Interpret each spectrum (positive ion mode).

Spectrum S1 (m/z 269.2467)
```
moz = 109.0998, y = 7, assignment = C8H13+
moz = 110.1014, y = 7
moz = 111.0833, y = 9
moz = 135.1174, y = 8, assignment = C10H15+
moz = 149.1333, y = 11
moz = 171.1345, y = 9
moz = 196.2130, y = 6
moz = 205.1937, y = 31, assignment = C15H25+
moz = 219.2051, y = 10
moz = 223.2056, y = 57, assignment = C15H27O+
moz = 224.2062, y = 9
moz = 233.1597, y = 8
moz = 237.2186, y = 18
moz = 269.2453, y = 100, assignment = precursor
```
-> Composition C17H33O2+; not identified further. RT 8.1 min.

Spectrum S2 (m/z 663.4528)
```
moz = 251.0444, y = 9
moz = 327.0736, y = 33
moz = 328.0873, y = 12
moz = 383.1389, y = 54, assignment = C22H24O4P+
moz = 439.2061, y = 46, assignment = C26H32O4P+
moz = 440.2088, y = 11
moz = 495.2625, y = 82, assignment = C30H40O4P+
moz = 496.2705, y = 23
moz = 497.2694, y = 10
moz = 551.3311, y = 40, assignment = C34H48O4P+
moz = 552.3451, y = 13
moz = 607.3919, y = 17, assignment = C38H56O4P+
moz = 608.4030, y = 29
moz = 663.4587, y = 100, assignment = precursor
```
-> Tentative: Tris(2,4-di-tert-butylphenyl)phosphate (C42H63O4P, [M+H]+), CC(C)(C)c1ccc(OP(=O)(Oc2ccc(C(C)(C)C)cc2C(C)(C)C)Oc2ccc(C(C)(C)C)cc2C(C)(C)C)c(C(C)(C)C)c1, or a close isomer. RT 9.2 min.

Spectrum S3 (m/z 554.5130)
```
moz = 181.1851, y = 6
moz = 236.2385, y = 5, assignment = C16H30N+
moz = 252.2699, y = 19, assignment = C17H34N+
moz = 253.2717, y = 7
moz = 255.2572, y = 5
moz = 264.2679, y = 100, assignment = C18H34N+
moz = 265.2678, y = 23
moz = 282.2878, y = 13
moz = 283.2883, y = 6
moz = 299.0591, y = 6
moz = 518.4939, y = 8, assignment = C34H64NO2+
moz = 519.4974, y = 12
moz = 536.5009, y = 81, assignment = C34H66NO3+
moz = 537.5047, y = 27
```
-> Ion C34H68NO4+, likely [M+H]+ of C34H67NO4; structure open. RT 9.6 min.

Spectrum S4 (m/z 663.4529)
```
moz = 251.0496, y = 8
moz = 327.0771, y = 33, assignment = C18H16O4P+
moz = 369.3520, y = 6
moz = 383.1423, y = 34, assignment = C22H24O4P+
moz = 384.1455, y = 13
moz = 439.2053, y = 42, assignment = C26H32O4P+
moz = 440.2087, y = 12
moz = 495.2632, y = 61, assignment = C30H40O4P+
moz = 496.2727, y = 15
moz = 551.3303, y = 22, assignment = C34H48O4P+
moz = 552.3335, y = 15
moz = 607.3904, y = 44, assignment = C38H56O4P+
moz = 608.3975, y = 10
moz = 663.4539, y = 100, assignment = precursor
```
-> Tentative: Tris(2,4-di-tert-butylphenyl)phosphate (C42H63O4P, [M+H]+), CC(C)(C)c1ccc(OP(=O)(Oc2ccc(C(C)(C)C)cc2C(C)(C)C)Oc2ccc(C(C)(C)C)cc2C(C)(C)C)c(C(C)(C)C)c1, or a close isomer. RT 9.2 min.

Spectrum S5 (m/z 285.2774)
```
moz = 89.0605, y = 17
moz = 103.0762, y = 13, assignment = C5H11O2+
moz = 115.0750, y = 12, assignment = C6H11O2+
moz = 139.1141, y = 14
moz = 243.2359, y = 9
moz = 267.1213, y = 8
moz = 269.2520, y = 10
moz = 285.2788, y = 100, assignment = precursor
```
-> Ion C18H37O2+, likely [M+H]+ of C18H36O2; structure open. RT 8.2 min.
Ranked candidates for C18H36O2 [M+H]+: stearic acid, CCCCCCCCCCCCCCCCCC(=O)O 30%; propyl pentadecanoate, CCCCCCCCCCCCCCC(=O)OCCC 10%; ethyl hexadecanoate, CCCCCCCCCCCCCCCC(=O)OCC 6%; something else 54%

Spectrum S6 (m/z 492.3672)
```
moz = 105.0337, y = 18, assignment = C7H5O+
moz = 139.0792, y = 6
moz = 144.0926, y = 7
moz = 149.0608, y = 67, assignment = C9H9O2+
moz = 150.0677, y = 16
moz = 163.0764, y = 100, assignment = C10H11O2+
moz = 165.0774, y = 13
moz = 295.2668, y = 60
moz = 296.2696, y = 14
moz = 309.2774, y = 47, assignment = C20H37O2+
moz = 310.2812, y = 33
moz = 456.1239, y = 7
moz = 475.3460, y = 13
moz = 490.3449, y = 6
```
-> Ion C29H50NO5+, likely [M+NH4]+ of C29H46O5; structure open. RT 8.8 min.
Ranked candidates for C29H46O5 [M+NH4]+: 2-[2-[(Z)-octadec-9-enoyl]oxyethoxy]ethyl benzoate, CCCCCCCCC=CCCCCCCCC(=O)OCCOCCOC(=O)c1ccccc1 51%; 2-[1-[(Z)-octadec-9-enoyl]oxyethoxy]ethyl benzoate, CCCCCCCCC=CCCCCCCCC(=O)OC(C)OCCOC(=O)c1ccccc1 3%; something else 46%

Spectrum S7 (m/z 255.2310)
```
moz = 95.0862, y = 4, assignment = C7H11+
moz = 97.1028, y = 7
moz = 109.1011, y = 10, assignment = C8H13+
moz = 121.1031, y = 4
moz = 125.1317, y = 4, assignment = C9H17+
moz = 135.1167, y = 9, assignment = C10H15+
moz = 149.1304, y = 4
moz = 191.1790, y = 42, assignment = C14H23+
moz = 192.1842, y = 7
moz = 205.1949, y = 8, assignment = C15H25+
moz = 209.1895, y = 38, assignment = C14H25O+
moz = 210.1938, y = 6
moz = 223.2057, y = 13, assignment = C15H27O+
moz = 255.2307, y = 100, assignment = precursor
```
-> Composition C16H31O2+; not identified further. Class: Fatty Acyls. Possibly formed in the source. RT 7.9 min.

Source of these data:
Organism or sample type: Homo sapiens
Instrument: maXis
Preparation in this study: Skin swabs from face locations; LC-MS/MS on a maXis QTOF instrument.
Time: day 1, 24 hours after first use
Treatment: Colgate facial cleanser
Material: facial skin swab
Title: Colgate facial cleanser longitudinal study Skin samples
